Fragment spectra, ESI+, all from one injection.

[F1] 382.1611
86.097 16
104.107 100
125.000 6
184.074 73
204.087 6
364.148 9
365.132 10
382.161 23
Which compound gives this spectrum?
Formula C17H23N3O7 ([M+H]+), rings plus double bonds: 8. No structure assigned. It comes off at 133 s.
Assigned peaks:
- 86.097 = C5H12N+
- 104.107 = C5H14NO+
- 184.074 = C9H12O4+•
- 204.087 = C8H14NO5+
- 382.161 = C17H24N3O7+ (precursor)

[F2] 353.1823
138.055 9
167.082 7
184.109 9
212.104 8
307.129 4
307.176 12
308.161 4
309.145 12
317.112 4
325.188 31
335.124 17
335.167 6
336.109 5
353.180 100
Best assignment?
Composition C16H25N4O5+; not identified further. It comes off at 134 s.
Assigned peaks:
- 138.055 = C7H8NO2+
- 167.082 = C8H11N2O2+
- 184.109 = C8H14N3O2+
- 212.104 = C9H14N3O3+
- 307.129 = C15H19N2O5+ (CH6N2 lost)
- 307.176 = C15H23N4O3+ (CH2O2 lost)
- 308.161 = C15H22N3O4+ (CH3NO lost)
- 309.145 = C15H21N2O5+ (CH4N2 lost)
- 325.188 = C15H25N4O4+ (CO lost)
- 353.180 = C16H25N4O5+ (precursor)

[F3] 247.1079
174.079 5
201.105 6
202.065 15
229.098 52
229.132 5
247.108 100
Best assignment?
Composition C13H15N2O3+; not identified further. It comes off at 134 s.
Assigned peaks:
- 229.098 = C13H13N2O2+ (H2O lost)
- 247.108 = C13H15N2O3+ (precursor)

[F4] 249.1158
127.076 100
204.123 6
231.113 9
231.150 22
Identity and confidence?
Not annotated. It comes off at 139 s.

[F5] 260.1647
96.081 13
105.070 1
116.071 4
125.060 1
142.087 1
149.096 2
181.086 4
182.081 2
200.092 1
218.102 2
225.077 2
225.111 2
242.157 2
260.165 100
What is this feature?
Composition C16H22NO2+; not identified further. It comes off at 150 s.
Assigned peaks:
- 96.081 = C6H10N+
- 105.070 = C8H9+
- 116.071 = C5H10NO2+
- 125.060 = C7H9O2+
- 142.087 = C7H12NO2+
- 149.096 = C10H13O+
- 260.165 = C16H22NO2+ (precursor)

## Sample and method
Source given for the study: Ocean Environmental Samples
Acquired on: Q Exactive
Sample: method: Q Exactive
Study: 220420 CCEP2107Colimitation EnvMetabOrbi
Tags: Ocean
MassIVE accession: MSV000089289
